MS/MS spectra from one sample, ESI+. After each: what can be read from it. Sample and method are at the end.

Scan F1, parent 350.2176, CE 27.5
153.128 999 C10H17O+
135.117 217 C10H15+
81.071 174 C6H9+
60.045 168
93.071 148 C7H9+
71.050 142 C4H7O+
107.086 98 C8H11+
332.281 55
79.055 47 C6H7+
95.086 44 C7H11+
67.055 37
69.071 29
58.066 27
85.029 27
97.065 24
109.102 24
296.258 22
73.066 21
91.055 21
314.270 21
53.039 20
Assignment: Ion formula C16H32NO7+; adduct and structure open. (p = 1.00).

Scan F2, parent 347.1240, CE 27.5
347.124 999 C17H19N2O6+ (precursor)
329.113 682 C17H17N2O5+ (loss of H2O)
311.103 412 C17H15N2O4+ (loss of 2 H2O)
283.108 198 C16H15N2O3+ (loss of CH2O2 + H2O)
255.077 107 C14H11N2O3+ (loss of C3H8O3)
227.082 89 C13H11N2O2+
269.092 81 C15H13N2O3+ (loss of C2H6O3)
255.113 77 C15H15N2O2+ (loss of C2H4O4)
293.092 73 C17H13N2O3+ (loss of 3 H2O)
213.066 72 C12H9N2O2+
241.098 60 C14H13N2O2+
199.087 52 C12H11N2O+
213.102 44 C13H13N2O+
265.098 40 C16H13N2O2+ (loss of CH6O4)
273.087 39 C14H13N2O4+ (loss of C3H6O2)
301.117 39
229.098 38 C13H13N2O2+
55.019 34 C3H3O+
231.078 34 C12H11N2O3+
178.050 33 C9H8NO3+
201.066 33 C11H9N2O2+
237.104 33 C15H13N2O+
Assignment: Ion C17H19N2O6+, likely [M+H]+ of C17H18N2O6; structure open. (p = 0.87).
Structure candidates for C17H18N2O6 [M+H]+, most likely first: O=Cc1cc(CCC(=O)O)c(Cc2[nH]c(C=O)cc2CCC(=O)O)[nH]1 (20%); not listed (80%)

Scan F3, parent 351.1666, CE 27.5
177.055 999 C10H9O3+
351.166 834 C16H23N4O5+ (precursor)
145.029 628 C9H5O2+
175.119 209 C6H15N4O2+
117.034 184 C8H5O+
70.066 152 C4H8N+
149.060 67 C9H9O2+
60.057 60
158.093 53 C6H12N3O2+
110.072 41 C5H8N3+
116.071 40 C5H10NO2+
89.039 38
72.082 35
334.140 30
235.119 29
112.088 28
114.103 25
130.098 24
58.066 22
333.155 22
Assignment: Ion C16H23N4O5+, likely [M+H]+ of C16H22N4O5; structure open. Class: Carboxylic acids and derivatives. (p = 0.96).
Structure candidates for C16H22N4O5 [M+H]+, most likely first: COc1cc(C=CC(=O)NC(CCCNC(=N)N)C(=O)O)ccc1O (in silico) (20%); COc1ccc(C=CC(=O)NC(CCCN=C(N)N)C(=O)O)cc1O (6%); not listed (74%)

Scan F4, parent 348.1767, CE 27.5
144.066 999 C6H10NO3+
189.087 912 C7H13N2O4+
217.082 743 C8H13N2O5+
86.097 673 C5H12N+
126.055 579 C6H8NO2+
74.061 490 C3H8NO+
84.045 293 C4H6NO+
132.102 261 C6H14NO2+
88.040 260 C3H6NO2+
330.166 184 C14H24N3O6+ (loss of H2O)
151.075 148 C9H11O2+
171.077 139 C7H11N2O3+
129.066 130 C5H9N2O2+
56.050 124 C3H6N+
100.076 124 C5H10NO+
199.072 124 C8H11N2O4+
58.066 113 C3H8N+
233.150 95 C10H21N2O4+
284.160 91
111.056 79 C5H7N2O+
85.029 69 C4H5O2+
348.180 64 C14H26N3O7+ (precursor)
Assignment: Ion C14H26N3O7+, likely [M+H]+ of C14H25N3O7; structure open. (p = 0.99).
Structure candidates for C14H25N3O7 [M+H]+, most likely first: Asp-Thr-Leu, CC(C)CC(NC(=O)C(NC(=O)C(N)CC(=O)O)C(C)O)C(=O)O (10%); Asp-Thr-Ile, CCC(C)C(NC(=O)C(NC(=O)C(N)CC(=O)O)C(C)O)C(=O)O (8%); not listed (82%)

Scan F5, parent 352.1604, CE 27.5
85.029 999 C4H5O2+
127.039 891 C6H7O3+
105.019 870 C3H5O4+
69.071 860 C5H9+
145.050 683 C6H9O4+
97.029 506 C5H5O2+
87.008 455 C3H3O3+
69.034 328 C4H5O+
231.050 253
109.029 251 C6H5O2+
81.034 214 C5H5O+
159.029 148 C6H7O5+
249.061 148 C9H13O8+
99.045 127 C5H7O2+
195.102 84 C11H15O3+
111.081 80 C7H11O+
55.019 63 C3H3O+
57.034 60 C3H5O+
93.070 48 C7H9+
73.029 47 C3H5O2+
189.040 44 C7H9O6+
325.070 43
Assignment: Ion C14H26NO9+, likely [M+NH4]+ of C14H22O9; structure open. (p = 0.99).
Structure candidates for C14H22O9 [M+NH4]+, most likely first: CC(C)=CCOC1OC(COC(=O)CC(=O)O)C(O)C(O)C1O (in silico) (10%); C=CC(C)(C)OC1OC(COC(=O)CC(=O)O)C(O)C(O)C1O (in silico) (4%); not listed (86%)

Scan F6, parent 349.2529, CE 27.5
105.070 999 C8H9+
119.086 980 C9H11+
121.102 865 C9H13+
93.071 688 C7H9+
107.086 682 C8H11+
145.101 633 C11H13+
95.086 617 C7H11+
91.055 569 C7H7+
123.081 560 C8H11O+
81.071 527 C6H9+
133.101 480 C10H13+
157.101 462 C12H13+
67.055 460 C5H7+
143.086 458 C11H11+
179.143 425 C12H19O+
131.086 398 C10H11+
109.102 387 C8H13+
79.055 373 C6H7+
349.249 345
69.071 291 C5H9+
95.050 269 C6H7O+
187.148 262 C14H19+
Assignment: Ion formula C25H33O+; adduct and structure open. (p = 0.91).
Structure candidates, most likely first: CC(C=O)=CC=CC=C(C)C=CC=C(C)C=CC1C(C)=CC(O)CC1(C)C as [M+H-H2O]+ (9%); CC(C=O)=CC=CC=C(C)C=CC=C(C)C=CC1C(C)=CC=CC1(C)C as [M+H]+ (in silico) (4%); CC(C)=CC=CC(C)=CC=CC(C)=CC=CC=C(C)C=CC=C(C)C=O as [M+H]+ (in silico) (3%); not listed (84%)

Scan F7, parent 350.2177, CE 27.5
135.117 999 C10H15+
85.029 655 C4H5O2+
93.071 353 C7H9+
107.086 264 C8H11+
145.050 245 C6H9O4+
153.128 223 C10H17O+
79.055 182 C6H7+
97.029 158 C5H5O2+
127.039 151 C6H7O3+
69.034 138 C4H5O+
81.071 130 C6H9+
58.066 79
61.029 73 C2H5O2+
69.071 72 C5H9+
81.034 70 C5H5O+
137.133 67 C10H17+
109.029 64 C6H5O2+
97.066 62 C6H9O+
109.102 62 C8H13+
91.055 53 C7H7+
91.040 52 C3H7O3+
57.034 51 C3H5O+
Assignment: Ion formula C16H32NO7+; adduct and structure open. Class: Prenol lipids. (p = 1.00).

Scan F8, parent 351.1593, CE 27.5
351.159 999 C22H23O4+ (precursor)
320.141 519 C21H20O3+•
305.117 376 C20H17O3+ (loss of C2H6O)
319.133 306 C21H19O3+ (loss of CH4O)
289.122 194
321.112 143 C20H17O4+ (loss of C2H6)
336.136 119 C21H20O4+•
275.106 99 C19H15O2+ (loss of C3H8O2)
277.122 99 C19H17O2+ (loss of C3H6O2)
262.099 91 C18H14O2+•
261.091 88 C18H13O2+ (loss of C4H10O2)
245.096 81 C18H13O+
290.094 58 C19H14O3+•
293.117 58
304.110 56 C20H16O3+•
289.086 54 C19H13O3+ (loss of C3H10O)
273.091 50 C19H13O2+ (loss of C3H10O2)
335.128 48 C21H19O4+ (loss of CH4)
274.099 46
246.104 43
288.114 40
276.114 39
Assignment: Ion formula C22H23O4+; adduct and structure open. (p = 0.99).

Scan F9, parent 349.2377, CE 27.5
275.201 999 C18H27O2+ (loss of C3H6O2)
349.238 498 C21H33O4+ (precursor)
72.082 373
81.071 339 C6H9+
93.071 319 C7H9+
105.070 278 C8H9+
67.055 253 C5H7+
79.055 232 C6H7+
91.055 211 C7H7+
131.086 200 C10H11+
95.086 192 C7H11+
133.102 184 C10H13+
107.086 178 C8H11+
69.071 173 C5H9+
119.086 165 C9H11+
257.190 147 C18H25O+ (loss of C3H8O3)
145.102 132 C11H13+
57.034 122 C3H5O+
109.065 122 C7H9O+
55.055 120 C4H7+
147.117 118 C11H15+
121.101 115 C9H13+
Assignment: Ion formula C21H33O4+; adduct and structure open. (p = 1.00).
Structure candidates for C21H34O5 [M+H-H2O]+, most likely first: CCC=CCC1C(=O)C=CC1CCCCCCCC(=O)OCC(O)CO (38%); not listed (62%)

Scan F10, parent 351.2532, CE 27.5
93.071 999 C7H9+
259.206 922 C18H27O+ (loss of C3H8O3)
351.254 854 C21H35O4+ (precursor)
79.055 739 C6H7+
107.086 659 C8H11+
105.070 558 C8H9+
119.086 547 C9H11+
81.071 540 C6H9+
91.055 522 C7H7+
133.102 512 C10H13+
135.117 512 C10H15+
147.117 477 C11H15+
67.055 459 C5H7+
95.086 427 C7H11+
121.102 413 C9H13+
161.133 361 C12H17+
241.195 349 C18H25+
149.133 253 C11H17+
145.101 212 C11H13+
109.102 207 C8H13+
131.086 196 C10H11+
69.071 183 C5H9+
Assignment: Ion formula C21H35O4+; adduct and structure open. (p = 1.00).

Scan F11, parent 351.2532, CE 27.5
179.143 999 C12H19O+
351.253 602 C21H35O4+ (precursor)
93.071 560 C7H9+
71.086 501 C5H11+
67.055 490 C5H7+
81.071 469 C6H9+
277.217 447 C18H29O2+ (loss of C3H6O2)
79.055 412 C6H7+
135.117 376 C10H15+
95.086 373 C7H11+
99.081 364 C6H11O+
107.086 318 C8H11+
91.055 284 C7H7+
121.102 233 C9H13+
105.070 198 C8H9+
151.112 197 C10H15O+
69.071 174 C5H9+
109.102 171 C8H13+
119.086 164 C9H11+
55.055 162 C4H7+
57.034 141 C3H5O+
161.133 135 C12H17+
Assignment: Ion formula C21H35O4+; adduct and structure open. (p = 1.00).

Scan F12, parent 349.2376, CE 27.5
105.070 999 C8H9+
275.201 945 C18H27O2+ (loss of C3H6O2)
81.071 921 C6H9+
91.055 879 C7H7+
349.237 828 C21H33O4+ (precursor)
67.055 787 C5H7+
69.071 727 C5H9+
95.086 716 C7H11+
93.071 682 C7H9+
133.102 621 C10H13+
79.055 595 C6H7+
119.086 540 C9H11+
107.050 405 C7H7O+
81.034 391 C5H5O+
107.086 390 C8H11+
179.143 388 C12H19O+
131.086 378 C10H11+
145.101 331 C11H13+
147.117 305 C11H15+
55.055 302 C4H7+
117.070 291 C9H9+
95.013 276 C5H3O2+
Assignment: Ion formula C21H33O4+; adduct and structure open. (p = 1.00).
Structure candidates for C21H34O5 [M+H-H2O]+, most likely first: CCC=CCC1C(=O)C=CC1CCCCCCCC(=O)OCC(O)CO (38%); not listed (62%)

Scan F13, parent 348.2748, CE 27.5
60.045 999 C2H6NO+
348.275 836 C18H38NO5+ (precursor)
330.264 307 C18H36NO4+ (loss of H2O)
81.071 136 C6H9+
67.055 115 C5H7+
312.254 115 C18H34NO3+ (loss of 2 H2O)
93.071 95 C7H9+
95.086 85 C7H11+
79.055 71 C6H7+
91.055 69 C7H7+
294.243 57 C18H32NO2+ (loss of 3 H2O)
107.086 50 C8H11+
105.071 44 C8H9+
109.102 43 C8H13+
121.102 38
276.233 38
72.045 35
56.050 32
133.102 32
55.055 31
136.076 30
69.071 29
Assignment: Ion C18H38NO5+, likely [M+H]+ of C18H37NO5; structure open. (p = 0.99).

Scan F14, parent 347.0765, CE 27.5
347.076 999 C17H15O8+ (precursor)
331.045 244 C16H11O8+ (loss of CH4)
303.050 118 C15H11O7+ (loss of C2H4O)
135.044 81 C8H7O2+
169.013 74 C7H5O5+
332.052 70
287.054 30
165.055 29 C9H9O3+
315.048 28
155.035 26 C7H7O4+
137.060 23 C8H9O2+
285.040 21 C15H9O6+ (loss of C2H6O2)
317.029 18 C15H9O8+ (loss of C2H6)
314.043 17
181.013 16 C8H5O5+
81.071 15
93.070 15
318.038 15
69.071 13
79.055 13
168.006 13
257.044 13
Assignment: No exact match. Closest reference: 3,7-Dihydroxy-3',4'-dimethoxyflavone, COc1ccc(-c2oc3cc(O)ccc3c(=O)c2O)cc1OC ([M+H]+ 315.0863), shifted by +31.9898 (+O2). So [M+H]+ of C17H14O8. The link is tentative.

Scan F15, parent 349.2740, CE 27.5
179.143 999 C12H19O+
349.275 933 C22H37O3+ (precursor)
123.081 308 C8H11O+
109.065 189 C7H9O+
91.055 79 C7H7+
92.058 77
81.071 68 C6H9+
95.086 52 C7H11+
57.071 50 C4H9+
67.055 34
331.263 33
69.071 32
71.086 32
121.102 31
79.055 30
85.065 29
93.062 28
93.070 27
107.086 27
135.081 27
193.159 27
55.055 26
Assignment: Ion formula C22H37O3+; adduct and structure open. Class: Fatty Acyls. (p = 1.00).

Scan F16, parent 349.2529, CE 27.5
121.102 999 C9H13+
119.086 887 C9H11+
105.071 868 C8H9+
93.071 843 C7H9+
95.086 749 C7H11+
107.086 596 C8H11+
81.071 568 C6H9+
91.055 551 C7H7+
123.081 521 C8H11O+
145.102 503 C11H13+
133.102 486 C10H13+
131.086 475 C10H11+
67.055 410 C5H7+
157.102 407 C12H13+
109.102 389 C8H13+
179.143 370 C12H19O+
79.055 362 C6H7+
209.133 341 C16H17+
143.086 336 C11H11+
69.071 304 C5H9+
147.117 293 C11H15+
95.050 291 C6H7O+
Assignment: Ion formula C25H33O+; adduct and structure open. (p = 0.91).
Structure candidates, most likely first: CC(C=O)=CC=CC=C(C)C=CC=C(C)C=CC1C(C)=CC(O)CC1(C)C as [M+H-H2O]+ (9%); CC(C=O)=CC=CC=C(C)C=CC=C(C)C=CC1C(C)=CC=CC1(C)C as [M+H]+ (in silico) (4%); CC(C)=CC=CC(C)=CC=CC(C)=CC=CC=C(C)C=CC=C(C)C=O as [M+H]+ (in silico) (3%); not listed (84%)

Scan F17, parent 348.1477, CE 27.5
330.138 999 C15H24NO5S+ (loss of H2O)
209.118 400 C12H17O3+
131.086 393 C10H11+
312.126 294
149.096 261 C10H13O+
107.086 172 C8H11+
84.082 171 C5H10N+
70.066 166 C4H8N+
151.076 163 C9H11O2+
120.012 142 C3H6NO2S+
191.107 133 C12H15O2+
79.055 125 C6H7+
93.071 125 C7H9+
188.074 125 C8H14NO2S+
145.101 106 C11H13+
105.070 103 C8H9+
181.069 99 C10H13OS+
121.065 94 C8H9O+
121.102 90 C9H13+
186.149 83 C10H20NO2+
163.112 82 C11H15O+
223.079 81 C12H15O2S+
Assignment: Ion C15H26NO6S+, likely [M+H]+ of C15H25NO6S; structure open. (p = 0.95).
Structure candidates for C15H25NO6S [M+H]+, most likely first: CC1CCCCCC(O)C(=O)C(SCC(N)C(=O)O)CC(=O)O1 (in silico) (11%); CC1CCCC(O)C=CC(O)C(SCC(N)C(=O)O)CC(=O)O1 (in silico) (4%); not listed (85%)

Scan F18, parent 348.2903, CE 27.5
330.280 999 C22H36NO+ (loss of H2O)
81.071 520 C6H9+
67.055 467 C5H7+
72.082 400 C4H10N+
93.071 384 C7H9+
79.055 373 C6H7+
95.086 316 C7H11+
91.055 252 C7H7+
105.071 178 C8H9+
107.086 175 C8H11+
109.102 152 C8H13+
55.055 151 C4H7+
121.102 151 C9H13+
133.101 144 C10H13+
119.086 129 C9H11+
135.117 116 C10H15+
69.071 103 C5H9+
259.206 95 C18H27O+ (loss of C4H11NO)
147.117 75 C11H15+
58.066 66 C3H8N+
161.133 65 C12H17+
167.070 65
Assignment: Ion formula C22H38NO2+; adduct and structure open. (p = 1.00).

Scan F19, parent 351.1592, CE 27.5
351.159 999 C22H23O4+ (precursor)
320.141 500 C21H20O3+•
305.117 380 C20H17O3+ (loss of C2H6O)
319.133 282 C21H19O3+ (loss of CH4O)
289.122 189 C20H17O2+ (loss of C2H6O2)
321.112 141 C20H17O4+ (loss of C2H6)
336.136 107 C21H20O4+•
277.123 98 C19H17O2+ (loss of C3H6O2)
262.099 92 C18H14O2+•
275.107 92 C19H15O2+ (loss of C3H8O2)
261.091 83 C18H13O2+ (loss of C4H10O2)
245.096 72 C18H13O+
290.094 59 C19H14O3+•
289.087 51 C19H13O3+ (loss of C3H10O)
304.109 50 C20H16O3+•
93.071 49 C7H9+
293.117 49
259.206 46
335.128 43 C21H19O4+ (loss of CH4)
276.114 41
273.091 40 C19H13O2+ (loss of C3H10O2)
288.115 39
Assignment: Ion formula C22H23O4+; adduct and structure open. (p = 0.99).

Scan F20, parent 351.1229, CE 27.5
351.123 999 C21H19O5+ (precursor)
321.112 310 C20H17O4+ (loss of CH2O)
290.094 184 C19H14O3+•
320.104 177 C20H16O4+•
293.117 158 C19H17O3+ (loss of C2H2O2)
201.091 138 C13H13O2+
305.081 132 C19H13O4+ (loss of C2H6O)
262.099 118 C18H14O2+•
263.070 117 C17H11O3+ (loss of C4H8O2)
247.076 116 C17H11O2+
306.088 106 C19H14O4+•
336.099 105 C20H16O5+•
189.091 104 C12H13O2+
321.076 92 C19H13O5+ (loss of C2H6)
277.086 87 C18H13O3+ (loss of C3H6O2)
278.094 85 C18H14O3+•
235.076 81 C16H11O2+
289.086 79 C19H13O3+ (loss of C2H6O2)
275.071 74 C18H11O3+ (loss of C3H8O2)
261.091 73 C18H13O2+ (loss of C3H6O3)
319.097 72 C20H15O4+ (loss of CH4O)
219.081 66 C16H11O+
Assignment: Ion formula C21H19O5+; adduct and structure open. (p = 1.00).

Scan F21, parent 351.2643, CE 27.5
246.186 999 C16H24NO+
139.099 717
79.055 290 C6H7+
306.207 256 C18H28NO3+ (loss of C2H7N)
107.086 160 C8H11+
105.070 121 C8H9+
91.055 110 C7H7+
68.026 100
264.196 100 C16H26NO2+ (loss of C4H9NO)
147.117 98 C11H15+
97.053 63
93.070 56 C7H9+
133.101 54 C10H13+
72.081 53 C4H10N+
81.070 50 C6H9+
67.055 44 C5H7+
114.092 44 C6H12NO+
95.050 34
119.086 34
90.092 32
175.112 26
132.102 21
Assignment: Ion formula C20H35N2O3+; adduct and structure open. (p = 0.95).

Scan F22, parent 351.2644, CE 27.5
246.186 999 C16H24NO+
79.055 827 C6H7+
107.086 581 C8H11+
260.201 507 C17H26NO+ (loss of C3H9NO2)
147.117 408 C11H15+
105.070 365 C8H9+
91.055 337 C7H7+
93.071 224 C7H9+
306.207 224 C18H28NO3+ (loss of C2H7N)
81.071 217 C6H9+
72.082 213 C4H10N+
67.055 176 C5H7+
119.086 157 C9H11+
175.112 155 C12H15O+
133.102 143 C10H13+
333.225 122
95.050 116 C6H7O+
107.050 91 C7H7O+
139.099 86
114.092 85 C6H12NO+
108.089 74
55.055 66 C4H7+
Assignment: Ion formula C20H35N2O3+; adduct and structure open. (p = 0.95).

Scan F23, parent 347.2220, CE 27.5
167.071 999 C9H11O3+
81.071 737 C6H9+
95.086 320 C7H11+
137.133 242 C10H17+
161.060 175 C10H9O2+
329.212 169 C21H29O3+ (loss of H2O)
347.220 157 C21H31O4+ (precursor)
105.070 150 C8H9+
79.055 123 C6H7+
69.071 122 C5H9+
109.102 118 C8H13+
119.086 103 C9H11+
67.055 100 C5H7+
93.070 98 C7H9+
55.055 93 C4H7+
193.086 88 C11H13O3+
133.065 85 C9H9O+
273.150 82 C17H21O3+ (loss of C4H10O)
136.087 80
205.087 79 C12H13O3+
332.052 79
291.161 78
Assignment: Ion formula C21H31O4+; adduct and structure open. (p = 1.00).

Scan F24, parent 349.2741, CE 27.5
179.143 999 C12H19O+
349.274 852 C22H37O3+ (precursor)
123.081 208 C8H11O+
109.065 147 C7H9O+
81.071 44 C6H9+
95.086 43 C7H11+
57.071 38
135.081 31
331.264 24
71.086 23
85.066 23
67.055 22
69.071 22
193.159 22
93.070 21
Assignment: Ion formula C22H37O3+; adduct and structure open. Class: Fatty Acyls. (p = 1.00).

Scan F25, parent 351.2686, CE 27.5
119.086 999 C9H11+
105.070 900 C8H9+
93.071 850 C7H9+
107.086 645 C8H11+
95.086 630 C7H11+
145.102 594 C11H13+
161.096 563 C11H13O+
69.071 550 C5H9+
81.071 549 C6H9+
91.055 517 C7H7+
121.101 497 C9H13+
109.102 477 C8H13+
131.086 458 C10H11+
133.102 448 C10H13+
157.101 399 C12H13+
67.055 392 C5H7+
171.117 312 C13H15+
143.086 311 C11H11+
159.117 303 C12H15+
79.055 298 C6H7+
147.117 239 C11H15+
55.055 237 C4H7+
Assignment: Ion formula C25H35O+; adduct and structure open. Class: Prenol lipids. (p = 1.00).

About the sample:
Organism listed for the study: Zanthoxylum armatum
Acquired on: Q Exactive
Data set: Reference metabolome of Zanthoxylum armatum, several tissues, redundant spectra removed
